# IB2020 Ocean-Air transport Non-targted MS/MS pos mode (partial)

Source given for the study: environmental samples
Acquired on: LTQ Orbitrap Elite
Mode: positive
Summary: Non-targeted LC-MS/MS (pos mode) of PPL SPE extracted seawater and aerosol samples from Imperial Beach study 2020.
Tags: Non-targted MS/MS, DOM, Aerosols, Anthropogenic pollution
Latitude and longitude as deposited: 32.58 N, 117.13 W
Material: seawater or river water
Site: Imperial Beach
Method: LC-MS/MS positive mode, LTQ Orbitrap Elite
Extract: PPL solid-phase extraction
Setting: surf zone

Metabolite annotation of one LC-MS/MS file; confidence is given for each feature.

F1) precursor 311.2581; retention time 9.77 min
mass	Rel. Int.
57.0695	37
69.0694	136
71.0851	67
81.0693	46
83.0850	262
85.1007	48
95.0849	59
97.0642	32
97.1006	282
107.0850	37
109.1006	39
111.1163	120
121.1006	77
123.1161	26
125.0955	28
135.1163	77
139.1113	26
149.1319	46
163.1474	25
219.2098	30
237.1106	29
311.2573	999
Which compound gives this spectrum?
Composition C19H35O3+; not identified further. Class: Glycerolipids. Confidence 1.00.
Peak formulas, by exact mass: m/z 311.2573 C19H35O3+ precursor; m/z 219.2098 C16H27+; m/z 163.1474 C12H19+; m/z 149.1319 C11H17+; m/z 139.1113 C9H15O+; m/z 135.1163 C10H15+; m/z 125.0955 C8H13O+; m/z 123.1161 C9H15+; m/z 121.1006 C9H13+; m/z 111.1163 C8H15+; m/z 109.1006 C8H13+; m/z 107.0850 C8H11+; m/z 97.1006 C7H13+; m/z 97.0642 C6H9O+; m/z 95.0849 C7H11+; m/z 85.1007 C6H13+; m/z 83.0850 C6H11+; m/z 81.0693 C6H9+; m/z 71.0851 C5H11+; m/z 69.0694 C5H9+; m/z 57.0695 C4H9+

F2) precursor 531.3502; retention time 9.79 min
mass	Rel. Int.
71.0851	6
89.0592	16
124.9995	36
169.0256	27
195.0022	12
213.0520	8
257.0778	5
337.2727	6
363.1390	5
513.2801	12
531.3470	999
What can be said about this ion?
Ion C26H52NaO9+, likely [M+Na]+ of C26H52O9; structure open. Another ion of the same compound would help confirm this. Confidence 0.91.
Peak formulas, by exact mass: m/z 531.3470 C26H52NaO9+ precursor; m/z 89.0592 C4H9O2+; m/z 71.0851 C5H11+

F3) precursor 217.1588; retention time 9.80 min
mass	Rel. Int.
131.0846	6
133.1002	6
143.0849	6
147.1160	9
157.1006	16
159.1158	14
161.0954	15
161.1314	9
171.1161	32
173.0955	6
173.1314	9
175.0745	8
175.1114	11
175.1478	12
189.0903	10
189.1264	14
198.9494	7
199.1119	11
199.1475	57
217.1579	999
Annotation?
Composition C15H21O+; not identified further. Confidence 1.00.
Peak formulas, by exact mass: m/z 217.1579 C15H21O+ precursor; m/z 199.1475 C15H19+; m/z 189.1264 C13H17O+; m/z 175.1478 C13H19+; m/z 175.1114 C12H15O+; m/z 173.1314 C13H17+; m/z 173.0955 C12H13O+; m/z 171.1161 C13H15+; m/z 161.1314 C12H17+; m/z 161.0954 C11H13O+; m/z 159.1158 C12H15+; m/z 157.1006 C12H13+; m/z 147.1160 C11H15+; m/z 143.0849 C11H11+; m/z 133.1002 C10H13+; m/z 131.0846 C10H11+

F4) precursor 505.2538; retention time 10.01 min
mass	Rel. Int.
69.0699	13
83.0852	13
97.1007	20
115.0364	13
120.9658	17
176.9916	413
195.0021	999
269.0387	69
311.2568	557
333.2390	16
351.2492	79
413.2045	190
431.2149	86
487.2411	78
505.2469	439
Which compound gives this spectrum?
[M+Na]+ of LPG 16:1, C22H43O9P. Confidence 0.99.
Peak formulas, by exact mass: m/z 505.2469 C22H43NaO9P+ precursor; m/z 487.2411 C22H41NaO8P+; m/z 431.2149 C19H37NaO7P+; m/z 413.2045 C19H35NaO6P+; m/z 351.2492 C19H36NaO4+; m/z 311.2568 C19H35O3+; m/z 269.0387 C6H15NaO8P+; m/z 195.0021 C3H9NaO6P+; m/z 176.9916 C3H7NaO5P+

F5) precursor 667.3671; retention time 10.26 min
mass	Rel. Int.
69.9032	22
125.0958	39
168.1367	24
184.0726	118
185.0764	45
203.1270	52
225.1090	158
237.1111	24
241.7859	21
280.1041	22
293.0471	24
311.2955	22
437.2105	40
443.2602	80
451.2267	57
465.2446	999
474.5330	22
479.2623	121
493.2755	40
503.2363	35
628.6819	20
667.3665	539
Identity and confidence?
Ion C33H56NaO12+, likely [M+Na]+ of C33H56O12; structure open. Class: Glycerolipids. Confidence 0.97.
Peak formulas, by exact mass: m/z 667.3665 C33H56NaO12+ precursor; m/z 493.2755 C25H42NaO8+; m/z 479.2623 C26H39O8+; m/z 465.2446 C23H38NaO8+; m/z 451.2267 C22H36NaO8+; m/z 443.2602 C21H40NaO8+; m/z 225.1090 C10H18NaO4+; m/z 203.1270 C10H19O4+; m/z 184.0726 C9H12O4+•
Chance of each structure for C33H56O12 [M+Na]+: COC(=O)CCCCCCCC(=O)OCC(COC(=O)CCCCCCCC(=O)OC)OC(=O)CCCCCCCC(=O)OC (in silico), p=0.18; other, p=0.82

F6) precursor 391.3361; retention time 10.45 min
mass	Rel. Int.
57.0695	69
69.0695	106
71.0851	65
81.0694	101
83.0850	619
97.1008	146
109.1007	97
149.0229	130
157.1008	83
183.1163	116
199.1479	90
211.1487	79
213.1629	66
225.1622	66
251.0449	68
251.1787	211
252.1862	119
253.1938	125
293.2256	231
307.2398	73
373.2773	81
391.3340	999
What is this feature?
Composition C29H43+; not identified further. Class: Steroids and steroid derivatives. Confidence 0.99.
Peak formulas, by exact mass: m/z 391.3340 C29H43+ precursor; m/z 307.2398 C23H31+; m/z 293.2256 C22H29+; m/z 253.1938 C19H25+; m/z 252.1862 C19H24+•; m/z 251.1787 C19H23+; m/z 225.1622 C17H21+; m/z 213.1629 C16H21+; m/z 199.1479 C15H19+; m/z 183.1163 C14H15+; m/z 157.1008 C12H13+; m/z 109.1007 C8H13+; m/z 97.1008 C7H13+; m/z 83.0850 C6H11+; m/z 81.0694 C6H9+; m/z 71.0851 C5H11+; m/z 69.0695 C5H9+; m/z 57.0695 C4H9+
Chance of each structure for C29H46O2 [M+H-2H2O]+: CCC(C=CC(C)C1CC=C2C3=C(CCC21C)C1(C)CCC(O)CC1(O)CC3)C(C)C, p=0.10; other, p=0.90

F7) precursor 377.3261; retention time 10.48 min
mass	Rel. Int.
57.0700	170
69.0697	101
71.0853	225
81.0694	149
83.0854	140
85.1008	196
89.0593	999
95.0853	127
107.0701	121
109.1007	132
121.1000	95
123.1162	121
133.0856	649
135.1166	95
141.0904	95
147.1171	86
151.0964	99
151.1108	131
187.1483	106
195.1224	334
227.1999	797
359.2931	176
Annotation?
Ion C21H45O5+, likely [M+H]+ of C21H44O5; structure open. Class: Organooxygen compounds. Confidence 0.91.
Peak formulas, by exact mass: m/z 195.1224 C8H19O5+; m/z 187.1483 C14H19+; m/z 151.1108 C10H15O+; m/z 151.0964 C6H15O4+; m/z 147.1171 C11H15+; m/z 141.0904 C8H13O2+; m/z 135.1166 C10H15+; m/z 123.1162 C9H15+; m/z 121.1000 C9H13+; m/z 109.1007 C8H13+; m/z 107.0701 C4H11O3+; m/z 95.0853 C7H11+; m/z 85.1008 C6H13+; m/z 83.0854 C6H11+; m/z 81.0694 C6H9+; m/z 71.0853 C5H11+; m/z 69.0697 C5H9+; m/z 57.0700 C4H9+
Chance of each structure for C21H44O5 [M+H]+: 2-[2-[2-(2-tridecoxyethoxy)ethoxy]ethoxy]ethanol, CCCCCCCCCCCCCOCCOCCOCCOCCO, p=0.48; other, p=0.52

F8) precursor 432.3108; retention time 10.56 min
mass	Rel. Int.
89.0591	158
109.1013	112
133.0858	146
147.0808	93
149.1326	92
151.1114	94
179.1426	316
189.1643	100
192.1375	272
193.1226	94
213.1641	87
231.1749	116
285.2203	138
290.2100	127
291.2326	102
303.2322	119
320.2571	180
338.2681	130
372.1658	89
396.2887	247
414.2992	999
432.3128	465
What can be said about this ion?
Composition C26H42NO4+; not identified further. Confidence 0.99.
Peak formulas, by exact mass: m/z 432.3128 C26H42NO4+ precursor; m/z 414.2992 C26H40NO3+; m/z 396.2887 C26H38NO2+; m/z 338.2681 C20H36NO3+; m/z 320.2571 C20H34NO2+; m/z 290.2100 C18H28NO2+; m/z 285.2203 C20H29O+; m/z 192.1375 C12H18NO+; m/z 179.1426 C12H19O+; m/z 151.1114 C10H15O+; m/z 149.1326 C11H17+; m/z 147.0808 C10H11O+; m/z 109.1013 C8H13+

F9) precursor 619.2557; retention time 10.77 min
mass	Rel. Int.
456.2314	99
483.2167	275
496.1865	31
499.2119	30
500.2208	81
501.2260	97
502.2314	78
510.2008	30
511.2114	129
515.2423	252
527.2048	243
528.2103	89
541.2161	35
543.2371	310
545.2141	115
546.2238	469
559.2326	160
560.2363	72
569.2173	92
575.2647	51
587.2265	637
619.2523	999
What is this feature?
Ion C36H35N4O6+, likely [M+H]+ of C36H34N4O6; structure open. Class: Tetrapyrroles and derivatives. Confidence 0.97.
Peak formulas, by exact mass: m/z 619.2523 C36H35N4O6+ precursor; m/z 587.2265 C35H31N4O5+; m/z 575.2647 C35H35N4O4+; m/z 569.2173 C35H29N4O4+; m/z 559.2326 C34H31N4O4+; m/z 545.2141 C33H29N4O4+; m/z 543.2371 C34H31N4O3+; m/z 527.2048 C33H27N4O3+; m/z 511.2114 C33H27N4O2+; m/z 510.2008 C30H28N3O5+; m/z 500.2208 C34H30NO3+; m/z 483.2167 C32H27N4O+; m/z 456.2314 C33H30NO+

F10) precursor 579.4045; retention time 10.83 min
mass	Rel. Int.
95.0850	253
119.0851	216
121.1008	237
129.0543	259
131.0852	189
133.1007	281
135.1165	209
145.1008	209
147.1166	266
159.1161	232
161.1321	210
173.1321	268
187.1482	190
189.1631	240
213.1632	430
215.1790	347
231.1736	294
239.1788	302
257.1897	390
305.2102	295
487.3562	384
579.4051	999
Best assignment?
Precursor ion composition C37H55O5+; no structure assigned.
Peak formulas, by exact mass: m/z 579.4051 C37H55O5+ precursor; m/z 487.3562 C34H47O2+; m/z 305.2102 C19H29O3+; m/z 257.1897 C18H25O+; m/z 239.1788 C18H23+; m/z 231.1736 C16H23O+; m/z 215.1790 C16H23+; m/z 213.1632 C16H21+; m/z 189.1631 C14H21+; m/z 187.1482 C14H19+; m/z 173.1321 C13H17+; m/z 161.1321 C12H17+; m/z 159.1161 C12H15+; m/z 147.1166 C11H15+; m/z 145.1008 C11H13+; m/z 135.1165 C10H15+; m/z 133.1007 C10H13+; m/z 131.0852 C10H11+; m/z 129.0543 C6H9O3+; m/z 121.1008 C9H13+; m/z 119.0851 C9H11+; m/z 95.0850 C7H11+

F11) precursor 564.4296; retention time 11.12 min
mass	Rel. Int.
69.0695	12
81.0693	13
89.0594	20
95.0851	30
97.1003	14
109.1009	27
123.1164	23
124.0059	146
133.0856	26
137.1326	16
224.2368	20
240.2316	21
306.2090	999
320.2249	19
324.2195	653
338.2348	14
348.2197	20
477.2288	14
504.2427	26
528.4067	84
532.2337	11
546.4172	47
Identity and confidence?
Ion C30H62NO6S+, likely [M+H]+ of C30H61NO6S; structure open. Class: Fatty Acyls. Confidence 0.99.
Peak formulas, by exact mass: m/z 546.4172 C30H60NO5S+; m/z 528.4067 C30H58NO4S+; m/z 324.2195 C15H34NO4S+; m/z 306.2090 C15H32NO3S+; m/z 124.0059 C2H6NO3S+
Chance of each structure for C30H61NO6S [M+H]+: CCCCCCCCCCCCCC(O)C(=O)NC(CS(=O)(=O)O)C(O)CCCCCCCCCCCC, p=0.13; other, p=0.87

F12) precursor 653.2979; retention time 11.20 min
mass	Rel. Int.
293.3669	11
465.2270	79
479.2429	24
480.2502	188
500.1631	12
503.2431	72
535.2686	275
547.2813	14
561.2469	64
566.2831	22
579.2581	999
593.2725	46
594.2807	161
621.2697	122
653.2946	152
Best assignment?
Ion C37H41N4O7+, likely [M+H]+ of C37H40N4O7; structure open. Class: Tetrapyrroles and derivatives. Confidence 0.96.
Peak formulas, by exact mass: m/z 653.2946 C37H41N4O7+ precursor; m/z 621.2697 C36H37N4O6+; m/z 593.2725 C35H37N4O5+; m/z 579.2581 C34H35N4O5+; m/z 561.2469 C34H33N4O4+; m/z 503.2431 C32H31N4O2+
Chance of each structure for C37H40N4O7 [M+H]+: C=Cc1c(C)c2cc3nc(c4c5nc(cc6[nH]c(cc1[nH]2)c(C)c6CC)C(C)=C5C(=O)OC4(OC)C(=O)OC)C(CCC(=O)OC)C3C, p=0.30; C=Cc1c2[nH]c(c1C)C=C1N=C(C(=C(O)C(=O)OC)C3=NC(=CC4=NC(=C2)C(C)=C4CC)C(C)=C3C(=O)OC)C(CCC(=O)OC)C1C, p=0.24; CCC1=C(C=O)c2cc3[nH]c(cc4nc(c5c6[nH]c(cc1n2)c(C)c6C(=O)C5(OC)C(=O)OC)C(CCC(=O)OC)C4C)c(C)c3CC (in silico), p=0.03; other, p=0.43

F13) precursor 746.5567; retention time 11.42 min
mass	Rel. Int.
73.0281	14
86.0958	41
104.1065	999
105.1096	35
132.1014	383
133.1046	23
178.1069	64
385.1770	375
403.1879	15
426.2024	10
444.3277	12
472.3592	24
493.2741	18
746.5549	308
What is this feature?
Ion C44H76NO8+, likely [M+H]+ of C44H75NO8; structure open. Class: Glycerolipids. Confidence 1.00.
Peak formulas, by exact mass: m/z 746.5549 C44H76NO8+ precursor; m/z 385.1770 C26H25O3+; m/z 178.1069 C7H16NO4+; m/z 132.1014 C6H14NO2+; m/z 104.1065 C5H14NO+; m/z 86.0958 C5H12N+

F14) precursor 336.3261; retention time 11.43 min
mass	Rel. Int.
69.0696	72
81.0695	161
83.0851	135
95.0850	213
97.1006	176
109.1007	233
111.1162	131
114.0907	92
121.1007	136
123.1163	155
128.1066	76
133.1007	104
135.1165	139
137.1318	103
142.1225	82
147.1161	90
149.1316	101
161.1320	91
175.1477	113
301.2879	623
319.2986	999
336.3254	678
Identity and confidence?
Composition C22H42NO+; not identified further. Confidence 0.99.
Peak formulas, by exact mass: m/z 336.3254 C22H42NO+ precursor; m/z 319.2986 C22H39O+; m/z 301.2879 C22H37+; m/z 175.1477 C13H19+; m/z 161.1320 C12H17+; m/z 149.1316 C11H17+; m/z 147.1161 C11H15+; m/z 142.1225 C8H16NO+; m/z 137.1318 C10H17+; m/z 135.1165 C10H15+; m/z 133.1007 C10H13+; m/z 128.1066 C7H14NO+; m/z 123.1163 C9H15+; m/z 121.1007 C9H13+; m/z 114.0907 C6H12NO+; m/z 111.1162 C8H15+; m/z 109.1007 C8H13+; m/z 97.1006 C7H13+; m/z 95.0850 C7H11+; m/z 83.0851 C6H11+; m/z 81.0695 C6H9+; m/z 69.0696 C5H9+

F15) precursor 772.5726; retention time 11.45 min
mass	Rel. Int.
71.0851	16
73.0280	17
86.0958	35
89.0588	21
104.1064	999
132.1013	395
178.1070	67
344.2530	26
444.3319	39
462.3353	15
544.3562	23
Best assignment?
[M+H]+ of DGCC 36:6, C46H77NO8; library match, given at the level the spectrum supports. Only the total of carbons and double bonds is known. Compound class: DGCC betaine lipid.
Peak formulas, by exact mass: m/z 178.1070 C7H16NO4+; m/z 132.1013 C6H14NO2+; m/z 104.1064 C5H14NO+

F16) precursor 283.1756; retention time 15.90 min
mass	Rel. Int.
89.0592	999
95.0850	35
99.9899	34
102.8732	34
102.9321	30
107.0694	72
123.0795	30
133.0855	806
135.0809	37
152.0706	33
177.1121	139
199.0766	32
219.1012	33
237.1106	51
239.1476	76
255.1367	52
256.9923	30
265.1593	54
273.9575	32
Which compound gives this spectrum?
Composition C12H27O7+; not identified further. Class: Organooxygen compounds. Possibly formed in the source. Confidence 1.00.
Peak formulas, by exact mass: m/z 239.1476 C10H23O6+; m/z 177.1121 C8H17O4+; m/z 133.0855 C6H13O3+; m/z 107.0694 C4H11O3+; m/z 89.0592 C4H9O2+
